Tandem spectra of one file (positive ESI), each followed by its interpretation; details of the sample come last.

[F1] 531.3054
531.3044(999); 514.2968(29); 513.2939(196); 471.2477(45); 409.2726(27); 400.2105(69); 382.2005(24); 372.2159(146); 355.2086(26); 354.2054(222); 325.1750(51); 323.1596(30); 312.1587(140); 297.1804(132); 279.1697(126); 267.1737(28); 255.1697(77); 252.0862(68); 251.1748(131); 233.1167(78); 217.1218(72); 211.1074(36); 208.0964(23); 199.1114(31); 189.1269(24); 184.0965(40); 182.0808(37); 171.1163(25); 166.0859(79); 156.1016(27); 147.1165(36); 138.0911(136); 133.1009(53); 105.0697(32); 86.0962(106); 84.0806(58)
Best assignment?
C29H43N2O7+; most likely C29H42N2O7 as [M+H]+. No structure assigned. Estimated probability 0.87. Observed at 306 s.
Peaks: m/z 531.3044 C29H43N2O7+ (precursor) | m/z 513.2939 C29H41N2O6+ loss of H2O | m/z 471.2477 C26H35N2O6+ loss of C3H8O | m/z 409.2726 C27H37O3+ | m/z 400.2105 C23H30NO5+ | m/z 382.2005 C23H28NO4+ | m/z 372.2159 C22H30NO4+ | m/z 354.2054 C22H28NO3+ | m/z 325.1750 C16H25N2O5+ | m/z 323.1596 C16H23N2O5+ | m/z 312.1587 C19H22NO3+ | m/z 297.1804 C15H25N2O4+ | m/z 279.1697 C15H23N2O3+ | m/z 267.1737 C19H23O+ | m/z 255.1697 C13H23N2O3+ | m/z 252.0862 C12H14NO5+ | m/z 251.1748 C14H23N2O2+ | m/z 233.1167 C14H17O3+ | m/z 217.1218 C14H17O2+ | m/z 211.1074 C10H15N2O3+ | m/z 208.0964 C11H14NO3+ | m/z 199.1114 C14H15O+ | m/z 189.1269 C13H17O+ | m/z 184.0965 C9H14NO3+ | m/z 182.0808 C9H12NO3+ | m/z 171.1163 C13H15+ | m/z 166.0859 C9H12NO2+ | m/z 156.1016 C8H14NO2+ | m/z 147.1165 C11H15+ | m/z 138.0911 C8H12NO+ | m/z 133.1009 C10H13+ | m/z 105.0697 C8H9+ | m/z 86.0962 C5H12N+ | m/z 84.0806 C5H10N+

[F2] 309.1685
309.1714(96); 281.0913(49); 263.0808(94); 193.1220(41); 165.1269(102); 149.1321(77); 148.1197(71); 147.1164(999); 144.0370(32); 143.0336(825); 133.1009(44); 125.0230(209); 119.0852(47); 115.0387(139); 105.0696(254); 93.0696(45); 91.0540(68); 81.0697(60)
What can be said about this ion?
Best ion formula, uncertain: C17H25O5+. This ion alone may not settle the call. Estimated probability 0.67. Observed at 240 s.
Peaks: m/z 309.1714 C17H25O5+ (precursor) | m/z 193.1220 C12H17O2+ | m/z 165.1269 C11H17O+ | m/z 149.1321 C11H17+ | m/z 147.1164 C11H15+ | m/z 143.0336 C6H7O4+ | m/z 133.1009 C10H13+ | m/z 125.0230 C6H5O3+ | m/z 119.0852 C9H11+ | m/z 115.0387 C5H7O3+ | m/z 105.0696 C8H9+ | m/z 93.0696 C7H9+ | m/z 91.0540 C7H7+ | m/z 81.0697 C6H9+

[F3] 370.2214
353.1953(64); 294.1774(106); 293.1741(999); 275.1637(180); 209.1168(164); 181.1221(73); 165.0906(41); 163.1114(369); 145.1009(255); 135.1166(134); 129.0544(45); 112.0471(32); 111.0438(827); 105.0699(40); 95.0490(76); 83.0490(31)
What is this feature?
C19H32NO6+; most likely C19H28O6 as [M+NH4]+. No structure assigned. Estimated probability 1.00. Observed at 251 s.
Peaks: m/z 353.1953 C19H29O6+ loss of NH3 | m/z 293.1741 C17H25O4+ loss of C2H7NO2 | m/z 275.1637 C17H23O3+ loss of C2H9NO3 | m/z 209.1168 C12H17O3+ | m/z 181.1221 C11H17O2+ | m/z 165.0906 C10H13O2+ | m/z 163.1114 C11H15O+ | m/z 145.1009 C11H13+ | m/z 135.1166 C10H15+ | m/z 129.0544 C6H9O3+ | m/z 111.0438 C6H7O2+ | m/z 105.0699 C8H9+ | m/z 95.0490 C6H7O+

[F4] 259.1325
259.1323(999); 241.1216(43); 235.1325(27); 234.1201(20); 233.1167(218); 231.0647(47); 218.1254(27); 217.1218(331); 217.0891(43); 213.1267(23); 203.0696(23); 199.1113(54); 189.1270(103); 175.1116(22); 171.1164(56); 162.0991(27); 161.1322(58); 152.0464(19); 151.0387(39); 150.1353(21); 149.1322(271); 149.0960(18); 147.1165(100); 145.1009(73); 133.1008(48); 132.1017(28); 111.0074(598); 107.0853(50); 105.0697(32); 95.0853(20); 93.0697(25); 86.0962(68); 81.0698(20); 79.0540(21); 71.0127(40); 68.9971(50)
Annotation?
Level 4: C16H19O3+. Observed at 216 s.
Peaks: m/z 259.1323 C16H19O3+ (precursor) | m/z 241.1216 C16H17O2+ loss of H2O | m/z 233.1167 C14H17O3+ loss of C2H2 | m/z 217.1218 C14H17O2+ loss of C2H2O | m/z 199.1113 C14H15O+ loss of C2H4O2 | m/z 189.1270 C13H17O+ loss of C3H2O2 | m/z 171.1164 C13H15+ loss of C3H4O3 | m/z 161.1322 C12H17+ loss of C4H2O3 | m/z 151.0387 C8H7O3+ | m/z 147.1165 C11H15+ | m/z 145.1009 C11H13+ | m/z 133.1008 C10H13+ | m/z 111.0074 C5H3O3+ | m/z 107.0853 C8H11+ | m/z 105.0697 C8H9+ | m/z 93.0697 C7H9+ | m/z 71.0127 C3H3O2+ | m/z 68.9971 C3HO2+

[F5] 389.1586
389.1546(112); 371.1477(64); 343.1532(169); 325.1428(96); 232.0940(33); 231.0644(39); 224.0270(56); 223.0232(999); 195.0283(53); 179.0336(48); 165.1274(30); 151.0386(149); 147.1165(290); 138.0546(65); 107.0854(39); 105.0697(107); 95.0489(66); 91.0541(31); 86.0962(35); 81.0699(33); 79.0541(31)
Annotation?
C21H25O7+; most likely C21H24O7 as [M+H]+. No structure assigned. Estimated probability 0.87. Observed at 215 s.
Peaks: m/z 389.1546 C21H25O7+ (precursor) | m/z 371.1477 C21H23O6+ loss of H2O | m/z 343.1532 C20H23O5+ loss of CH2O2 | m/z 325.1428 C20H21O4+ loss of CH2O2 + H2O | m/z 223.0232 C10H7O6+ | m/z 195.0283 C9H7O5+ | m/z 179.0336 C9H7O4+ | m/z 151.0386 C8H7O3+ | m/z 147.1165 C11H15+ | m/z 105.0697 C8H9+ | m/z 95.0489 C6H7O+

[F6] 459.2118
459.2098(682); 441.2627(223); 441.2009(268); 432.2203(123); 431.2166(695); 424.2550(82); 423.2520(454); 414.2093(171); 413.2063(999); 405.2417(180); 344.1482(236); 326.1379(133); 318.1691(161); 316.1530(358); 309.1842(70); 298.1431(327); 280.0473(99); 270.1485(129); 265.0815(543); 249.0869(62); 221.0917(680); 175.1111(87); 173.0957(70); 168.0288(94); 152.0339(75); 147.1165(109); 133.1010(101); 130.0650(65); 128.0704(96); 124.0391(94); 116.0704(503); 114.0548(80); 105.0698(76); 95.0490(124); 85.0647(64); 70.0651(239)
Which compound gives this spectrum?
Composition C24H31N2O7+; not identified further. Likely class: Carboxylic acids and derivatives. Estimated probability 0.95. Observed at 234 s.
Peaks: m/z 459.2098 C24H31N2O7+ (precursor) | m/z 441.2009 C24H29N2O6+ loss of H2O | m/z 431.2166 C23H31N2O6+ loss of CO | m/z 413.2063 C23H29N2O5+ loss of CH2O2 | m/z 344.1482 C19H22NO5+ | m/z 326.1379 C19H20NO4+ | m/z 318.1691 C18H24NO4+ | m/z 316.1530 C18H22NO4+ | m/z 309.1842 C21H25O2+ | m/z 298.1431 C18H20NO3+ | m/z 270.1485 C17H20NO2+ | m/z 265.0815 C12H13N2O5+ | m/z 249.0869 C12H13N2O4+ | m/z 221.0917 C11H13N2O3+ | m/z 175.1111 C12H15O+ | m/z 173.0957 C12H13O+ | m/z 168.0288 C7H6NO4+ | m/z 152.0339 C7H6NO3+ | m/z 147.1165 C11H15+ | m/z 133.1010 C10H13+ | m/z 130.0650 C9H8N+ | m/z 128.0704 C6H10NO2+ | m/z 124.0391 C6H6NO2+ | m/z 116.0704 C5H10NO2+ | m/z 114.0548 C5H8NO2+ | m/z 105.0698 C8H9+ | m/z 95.0490 C6H7O+ | m/z 85.0647 C5H9O+ | m/z 70.0651 C4H8N+

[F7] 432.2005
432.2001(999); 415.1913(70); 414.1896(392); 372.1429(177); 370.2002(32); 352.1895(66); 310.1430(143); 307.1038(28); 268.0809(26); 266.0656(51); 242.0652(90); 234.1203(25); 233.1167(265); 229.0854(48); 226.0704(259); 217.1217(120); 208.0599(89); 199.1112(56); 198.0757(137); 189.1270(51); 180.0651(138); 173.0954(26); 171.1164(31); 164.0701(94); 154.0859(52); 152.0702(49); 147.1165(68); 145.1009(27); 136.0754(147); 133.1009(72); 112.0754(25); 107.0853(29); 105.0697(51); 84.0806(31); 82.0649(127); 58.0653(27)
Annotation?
Composition C23H30NO7+; not identified further. Estimated probability 0.99. Observed at 219 s.
Peaks: m/z 432.2001 C23H30NO7+ (precursor) | m/z 414.1896 C23H28NO6+ loss of H2O | m/z 372.1429 C20H22NO6+ loss of C3H8O | m/z 370.2002 C22H28NO4+ loss of CH2O3 | m/z 352.1895 C22H26NO3+ loss of CH4O4 | m/z 310.1430 C19H20NO3+ | m/z 268.0809 C12H14NO6+ | m/z 266.0656 C12H12NO6+ | m/z 242.0652 C10H12NO6+ | m/z 233.1167 C14H17O3+ | m/z 229.0854 C14H13O3+ | m/z 226.0704 C10H12NO5+ | m/z 217.1217 C14H17O2+ | m/z 208.0599 C10H10NO4+ | m/z 199.1112 C14H15O+ | m/z 198.0757 C9H12NO4+ | m/z 189.1270 C13H17O+ | m/z 180.0651 C9H10NO3+ | m/z 173.0954 C12H13O+ | m/z 171.1164 C13H15+ | m/z 164.0701 C9H10NO2+ | m/z 154.0859 C8H12NO2+ | m/z 152.0702 C8H10NO2+ | m/z 147.1165 C11H15+ | m/z 145.1009 C11H13+ | m/z 136.0754 C8H10NO+ | m/z 133.1009 C10H13+ | m/z 112.0754 C6H10NO+ | m/z 107.0853 C8H11+ | m/z 105.0697 C8H9+ | m/z 84.0806 C5H10N+ | m/z 82.0649 C5H8N+ | m/z 58.0653 C3H8N+

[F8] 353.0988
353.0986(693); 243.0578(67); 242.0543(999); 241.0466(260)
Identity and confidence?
C18H18NaO6+; most likely C18H18O6 as [M+Na]+. No structure assigned. Estimated probability 0.96. Observed at 264 s.
Peaks: m/z 353.0986 C18H18NaO6+ (precursor) | m/z 242.0543 C12H11NaO4+• | m/z 241.0466 C12H10NaO4+

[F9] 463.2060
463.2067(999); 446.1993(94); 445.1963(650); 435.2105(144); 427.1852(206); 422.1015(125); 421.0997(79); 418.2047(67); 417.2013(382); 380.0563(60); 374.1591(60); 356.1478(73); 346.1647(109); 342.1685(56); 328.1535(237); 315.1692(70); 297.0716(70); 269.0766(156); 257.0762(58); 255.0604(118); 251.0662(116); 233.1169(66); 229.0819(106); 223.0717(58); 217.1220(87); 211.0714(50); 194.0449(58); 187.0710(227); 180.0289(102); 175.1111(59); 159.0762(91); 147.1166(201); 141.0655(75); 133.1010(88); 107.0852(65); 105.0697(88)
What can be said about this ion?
C23H31N2O8+; most likely C23H30N2O8 as [M+H]+. No structure assigned. Estimated probability 0.84. Observed at 216 s.
Peaks: m/z 463.2067 C23H31N2O8+ (precursor) | m/z 445.1963 C23H29N2O7+ loss of H2O | m/z 435.2105 C22H31N2O7+ loss of CO | m/z 427.1852 C23H27N2O6+ loss of 2 H2O | m/z 417.2013 C22H29N2O6+ loss of CH2O2 | m/z 374.1591 C20H24NO6+ loss of C3H7NO2 | m/z 356.1478 C20H22NO5+ | m/z 346.1647 C19H24NO5+ | m/z 342.1685 C20H24NO4+ | m/z 328.1535 C19H22NO4+ | m/z 315.1692 C18H23N2O3+ | m/z 297.0716 C12H13N2O7+ | m/z 269.0766 C11H13N2O6+ | m/z 257.0762 C10H13N2O6+ | m/z 255.0604 C10H11N2O6+ | m/z 251.0662 C11H11N2O5+ | m/z 233.1169 C14H17O3+ | m/z 229.0819 C9H13N2O5+ | m/z 223.0717 C10H11N2O4+ | m/z 217.1220 C14H17O2+ | m/z 211.0714 C9H11N2O4+ | m/z 194.0449 C9H8NO4+ | m/z 187.0710 C7H11N2O4+ | m/z 180.0289 C8H6NO4+ | m/z 175.1111 C12H15O+ | m/z 159.0762 C6H11N2O3+ | m/z 147.1166 C11H15+ | m/z 141.0655 C6H9N2O2+ | m/z 133.1010 C10H13+ | m/z 107.0852 C8H11+ | m/z 105.0697 C8H9+

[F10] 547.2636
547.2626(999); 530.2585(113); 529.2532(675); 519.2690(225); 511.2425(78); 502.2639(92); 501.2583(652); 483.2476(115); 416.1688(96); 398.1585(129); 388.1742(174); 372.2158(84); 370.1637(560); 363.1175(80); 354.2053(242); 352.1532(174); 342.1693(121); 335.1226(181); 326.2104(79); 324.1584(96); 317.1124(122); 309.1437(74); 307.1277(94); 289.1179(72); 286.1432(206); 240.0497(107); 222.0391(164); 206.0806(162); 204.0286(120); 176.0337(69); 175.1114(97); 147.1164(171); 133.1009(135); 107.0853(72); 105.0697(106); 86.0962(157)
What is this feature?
Best ion formula, uncertain: C28H39N2O9+. Estimated probability 0.79. Observed at 269 s.
Peaks: m/z 547.2626 C28H39N2O9+ (precursor) | m/z 529.2532 C28H37N2O8+ loss of H2O | m/z 519.2690 C27H39N2O8+ loss of CO | m/z 511.2425 C28H35N2O7+ loss of 2 H2O | m/z 501.2583 C27H37N2O7+ loss of CH2O2 | m/z 483.2476 C27H35N2O6+ loss of CH2O2 + H2O | m/z 416.1688 C22H26NO7+ | m/z 398.1585 C22H24NO6+ | m/z 388.1742 C21H26NO6+ | m/z 372.2158 C22H30NO4+ | m/z 370.1637 C21H24NO5+ | m/z 363.1175 C17H19N2O7+ | m/z 354.2053 C22H28NO3+ | m/z 352.1532 C21H22NO4+ | m/z 342.1693 C20H24NO4+ | m/z 335.1226 C16H19N2O6+ | m/z 326.2104 C21H28NO2+ | m/z 324.1584 C20H22NO3+ | m/z 317.1124 C16H17N2O5+ | m/z 309.1437 C15H21N2O5+ | m/z 307.1277 C15H19N2O5+ | m/z 289.1179 C15H17N2O4+ | m/z 286.1432 C17H20NO3+ | m/z 240.0497 C10H10NO6+ | m/z 222.0391 C10H8NO5+ | m/z 206.0806 C11H12NO3+ | m/z 204.0286 C10H6NO4+ | m/z 176.0337 C9H6NO3+ | m/z 175.1114 C12H15O+ | m/z 147.1164 C11H15+ | m/z 133.1009 C10H13+ | m/z 107.0853 C8H11+ | m/z 105.0697 C8H9+ | m/z 86.0962 C5H12N+

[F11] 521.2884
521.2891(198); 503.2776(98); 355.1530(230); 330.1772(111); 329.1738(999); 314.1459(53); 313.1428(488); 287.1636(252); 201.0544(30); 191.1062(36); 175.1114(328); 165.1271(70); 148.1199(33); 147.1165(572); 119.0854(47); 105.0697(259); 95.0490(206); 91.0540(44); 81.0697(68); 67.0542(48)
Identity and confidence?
Best ion formula, uncertain: C32H41O6+. Estimated probability 0.79. Observed at 297 s.
Peaks: m/z 521.2891 C32H41O6+ (precursor) | m/z 503.2776 C32H39O5+ loss of H2O | m/z 355.1530 C21H23O5+ | m/z 329.1738 C20H25O4+ | m/z 313.1428 C19H21O4+ | m/z 287.1636 C18H23O3+ | m/z 175.1114 C12H15O+ | m/z 165.1271 C11H17O+ | m/z 147.1165 C11H15+ | m/z 119.0854 C9H11+ | m/z 105.0697 C8H9+ | m/z 95.0490 C6H7O+ | m/z 91.0540 C7H7+ | m/z 81.0697 C6H9+ | m/z 67.0542 C5H7+

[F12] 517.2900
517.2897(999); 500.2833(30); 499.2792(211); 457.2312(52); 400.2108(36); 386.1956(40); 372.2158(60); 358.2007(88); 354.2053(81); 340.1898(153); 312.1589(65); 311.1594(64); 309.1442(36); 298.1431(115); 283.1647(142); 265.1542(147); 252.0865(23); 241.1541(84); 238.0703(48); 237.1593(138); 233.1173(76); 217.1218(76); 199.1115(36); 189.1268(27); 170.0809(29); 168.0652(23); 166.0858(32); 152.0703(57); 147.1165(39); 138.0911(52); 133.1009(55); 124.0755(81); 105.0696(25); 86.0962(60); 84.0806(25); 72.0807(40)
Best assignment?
C28H41N2O7+; most likely C28H40N2O7 as [M+H]+. No structure assigned. Estimated probability 0.79. Observed at 293 s.
Peaks: m/z 517.2897 C28H41N2O7+ (precursor) | m/z 499.2792 C28H39N2O6+ loss of H2O | m/z 457.2312 C25H33N2O6+ loss of C3H8O | m/z 400.2108 C23H30NO5+ | m/z 386.1956 C22H28NO5+ | m/z 372.2158 C22H30NO4+ | m/z 358.2007 C21H28NO4+ | m/z 354.2053 C22H28NO3+ | m/z 340.1898 C21H26NO3+ | m/z 312.1589 C19H22NO3+ | m/z 311.1594 C15H23N2O5+ | m/z 309.1442 C15H21N2O5+ | m/z 298.1431 C18H20NO3+ | m/z 283.1647 C14H23N2O4+ | m/z 265.1542 C14H21N2O3+ | m/z 252.0865 C12H14NO5+ | m/z 241.1541 C12H21N2O3+ | m/z 238.0703 C11H12NO5+ | m/z 237.1593 C13H21N2O2+ | m/z 233.1173 C14H17O3+ | m/z 217.1218 C14H17O2+ | m/z 199.1115 C14H15O+ | m/z 189.1268 C13H17O+ | m/z 170.0809 C8H12NO3+ | m/z 168.0652 C8H10NO3+ | m/z 166.0858 C9H12NO2+ | m/z 152.0703 C8H10NO2+ | m/z 147.1165 C11H15+ | m/z 138.0911 C8H12NO+ | m/z 133.1009 C10H13+ | m/z 124.0755 C7H10NO+ | m/z 105.0696 C8H9+ | m/z 86.0962 C5H12N+ | m/z 84.0806 C5H10N+ | m/z 72.0807 C4H10N+

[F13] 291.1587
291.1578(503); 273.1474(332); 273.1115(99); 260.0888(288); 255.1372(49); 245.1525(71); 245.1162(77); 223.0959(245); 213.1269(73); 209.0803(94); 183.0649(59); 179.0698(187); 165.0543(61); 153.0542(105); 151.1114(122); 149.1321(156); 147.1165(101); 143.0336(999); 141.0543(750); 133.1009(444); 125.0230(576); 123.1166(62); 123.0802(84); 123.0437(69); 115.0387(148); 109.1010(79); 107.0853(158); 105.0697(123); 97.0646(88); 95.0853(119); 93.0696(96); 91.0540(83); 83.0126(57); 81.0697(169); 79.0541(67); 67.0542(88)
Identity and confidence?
Composition C17H23O4+; not identified further. Estimated probability 0.99. Observed at 245 s.
Peaks: m/z 291.1578 C17H23O4+ (precursor) | m/z 273.1474 C17H21O3+ loss of H2O | m/z 255.1372 C17H19O2+ loss of 2 H2O | m/z 245.1525 C16H21O2+ loss of CH2O2 | m/z 245.1162 C15H17O3+ loss of C2H6O | m/z 223.0959 C12H15O4+ loss of C5H8 | m/z 213.1269 C15H17O+ loss of C2H6O3 | m/z 209.0803 C11H13O4+ loss of C6H10 | m/z 183.0649 C9H11O4+ | m/z 179.0698 C10H11O3+ | m/z 165.0543 C9H9O3+ | m/z 153.0542 C8H9O3+ | m/z 151.1114 C10H15O+ | m/z 149.1321 C11H17+ | m/z 147.1165 C11H15+ | m/z 143.0336 C6H7O4+ | m/z 141.0543 C7H9O3+ | m/z 133.1009 C10H13+ | m/z 125.0230 C6H5O3+ | m/z 123.1166 C9H15+ | m/z 123.0802 C8H11O+ | m/z 123.0437 C7H7O2+ | m/z 115.0387 C5H7O3+ | m/z 109.1010 C8H13+ | m/z 107.0853 C8H11+ | m/z 105.0697 C8H9+ | m/z 97.0646 C6H9O+ | m/z 95.0853 C7H11+ | m/z 93.0696 C7H9+ | m/z 91.0540 C7H7+ | m/z 83.0126 C4H3O2+ | m/z 81.0697 C6H9+ | m/z 79.0541 C6H7+ | m/z 67.0542 C5H7+

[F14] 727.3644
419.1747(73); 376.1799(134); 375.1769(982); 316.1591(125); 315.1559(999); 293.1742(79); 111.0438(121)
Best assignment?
Composition C38H56NaO12+; not identified further. Estimated probability 0.97. Observed at 252 s.
Peaks: m/z 375.1769 C19H28NaO6+ | m/z 315.1559 C17H24NaO4+ | m/z 293.1742 C17H25O4+ | m/z 111.0438 C6H7O2+

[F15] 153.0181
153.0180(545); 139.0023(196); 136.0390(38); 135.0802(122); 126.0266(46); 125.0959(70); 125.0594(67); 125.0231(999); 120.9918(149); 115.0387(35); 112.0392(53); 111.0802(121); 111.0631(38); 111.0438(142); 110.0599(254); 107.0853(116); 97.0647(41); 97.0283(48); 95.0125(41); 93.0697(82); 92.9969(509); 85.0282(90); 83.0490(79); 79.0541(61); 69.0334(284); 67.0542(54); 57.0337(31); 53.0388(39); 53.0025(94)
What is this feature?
Composition C7H5O4+; not identified further. Estimated probability 0.94. Observed at 219 s.
Peaks: m/z 153.0180 C7H5O4+ (precursor) | m/z 125.0231 C6H5O3+ loss of CO | m/z 97.0283 C5H5O2+ loss of C2O2 | m/z 95.0125 C5H3O2+ loss of C2H2O2 | m/z 69.0334 C4H5O+ loss of C3O3 | m/z 53.0025 C3HO+

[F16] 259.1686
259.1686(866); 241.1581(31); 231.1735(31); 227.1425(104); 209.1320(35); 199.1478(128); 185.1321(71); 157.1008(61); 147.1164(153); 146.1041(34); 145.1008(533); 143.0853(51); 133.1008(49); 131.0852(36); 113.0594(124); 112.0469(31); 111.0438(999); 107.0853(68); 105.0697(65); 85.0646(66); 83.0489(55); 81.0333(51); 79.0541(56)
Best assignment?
Composition C17H23O2+; not identified further. Estimated probability 0.99. Observed at 287 s.
Peaks: m/z 259.1686 C17H23O2+ (precursor) | m/z 227.1425 C16H19O+ loss of CH4O | m/z 199.1478 C15H19+ loss of C2H4O2 | m/z 185.1321 C14H17+ loss of C3H6O2 | m/z 157.1008 C12H13+ | m/z 147.1164 C11H15+ | m/z 145.1008 C11H13+ | m/z 143.0853 C11H11+ | m/z 133.1008 C10H13+ | m/z 113.0594 C6H9O2+ | m/z 111.0438 C6H7O2+ | m/z 107.0853 C8H11+ | m/z 105.0697 C8H9+ | m/z 85.0646 C5H9O+ | m/z 83.0489 C5H7O+ | m/z 81.0333 C5H5O+ | m/z 79.0541 C6H7+

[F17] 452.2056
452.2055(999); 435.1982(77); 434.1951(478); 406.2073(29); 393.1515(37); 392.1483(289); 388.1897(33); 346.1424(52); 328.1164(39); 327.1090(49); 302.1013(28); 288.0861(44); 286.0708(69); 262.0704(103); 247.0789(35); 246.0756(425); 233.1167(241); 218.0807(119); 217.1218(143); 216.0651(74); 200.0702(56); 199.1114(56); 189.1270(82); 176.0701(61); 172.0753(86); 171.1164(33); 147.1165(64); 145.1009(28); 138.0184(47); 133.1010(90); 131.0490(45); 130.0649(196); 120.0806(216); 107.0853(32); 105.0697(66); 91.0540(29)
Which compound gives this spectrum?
Composition C26H30NO6+; not identified further. Estimated probability 0.97. Observed at 281 s.
Peaks: m/z 452.2055 C26H30NO6+ (precursor) | m/z 434.1951 C26H28NO5+ loss of H2O | m/z 392.1483 C23H22NO5+ loss of C3H8O | m/z 388.1897 C25H26NO3+ loss of CH2O2 + H2O | m/z 346.1424 C22H20NO3+ | m/z 328.1164 C18H18NO5+ | m/z 327.1090 C18H17NO5+• | m/z 302.1013 C16H16NO5+ | m/z 288.0861 C15H14NO5+ | m/z 286.0708 C15H12NO5+ | m/z 262.0704 C13H12NO5+ | m/z 246.0756 C13H12NO4+ | m/z 233.1167 C14H17O3+ | m/z 218.0807 C12H12NO3+ | m/z 217.1218 C14H17O2+ | m/z 216.0651 C12H10NO3+ | m/z 200.0702 C12H10NO2+ | m/z 199.1114 C14H15O+ | m/z 189.1270 C13H17O+ | m/z 176.0701 C10H10NO2+ | m/z 172.0753 C11H10NO+ | m/z 171.1164 C13H15+ | m/z 147.1165 C11H15+ | m/z 145.1009 C11H13+ | m/z 138.0184 C6H4NO3+ | m/z 133.1010 C10H13+ | m/z 131.0490 C9H7O+ | m/z 130.0649 C9H8N+ | m/z 120.0806 C8H10N+ | m/z 107.0853 C8H11+ | m/z 105.0697 C8H9+ | m/z 91.0540 C7H7+

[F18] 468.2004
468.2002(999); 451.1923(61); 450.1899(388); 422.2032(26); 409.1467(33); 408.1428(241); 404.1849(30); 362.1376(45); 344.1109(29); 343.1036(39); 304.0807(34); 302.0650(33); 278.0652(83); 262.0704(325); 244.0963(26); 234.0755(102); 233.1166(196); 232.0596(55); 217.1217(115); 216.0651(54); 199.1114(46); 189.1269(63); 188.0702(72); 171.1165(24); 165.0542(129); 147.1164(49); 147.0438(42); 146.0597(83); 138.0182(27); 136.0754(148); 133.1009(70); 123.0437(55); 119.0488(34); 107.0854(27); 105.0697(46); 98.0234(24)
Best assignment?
Composition C26H30NO7+; not identified further. Estimated probability 0.91. Observed at 245 s.
Peaks: m/z 468.2002 C26H30NO7+ (precursor) | m/z 450.1899 C26H28NO6+ loss of H2O | m/z 408.1428 C23H22NO6+ loss of C3H8O | m/z 404.1849 C25H26NO4+ loss of CH2O2 + H2O | m/z 362.1376 C22H20NO4+ | m/z 344.1109 C18H18NO6+ | m/z 343.1036 C18H17NO6+• | m/z 304.0807 C15H14NO6+ | m/z 302.0650 C15H12NO6+ | m/z 278.0652 C13H12NO6+ | m/z 262.0704 C13H12NO5+ | m/z 244.0963 C14H14NO3+ | m/z 234.0755 C12H12NO4+ | m/z 233.1166 C14H17O3+ | m/z 232.0596 C12H10NO4+ | m/z 217.1217 C14H17O2+ | m/z 216.0651 C12H10NO3+ | m/z 199.1114 C14H15O+ | m/z 189.1269 C13H17O+ | m/z 188.0702 C11H10NO2+ | m/z 171.1165 C13H15+ | m/z 165.0542 C9H9O3+ | m/z 147.1164 C11H15+ | m/z 147.0438 C9H7O2+ | m/z 146.0597 C9H8NO+ | m/z 138.0182 C6H4NO3+ | m/z 136.0754 C8H10NO+ | m/z 133.1009 C10H13+ | m/z 123.0437 C7H7O2+ | m/z 119.0488 C8H7O+ | m/z 107.0854 C8H11+ | m/z 105.0697 C8H9+ | m/z 98.0234 C4H4NO2+

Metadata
Sample origin: Alternaria
Acquired on: Q Exactive
Extract: ethyl acetate
Method: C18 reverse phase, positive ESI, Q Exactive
Material: fungal culture extract
Time: 3 weeks
Study: Chemical and Genetic Fungal Diversity
Keywords: LCMS, ALTERNARIA
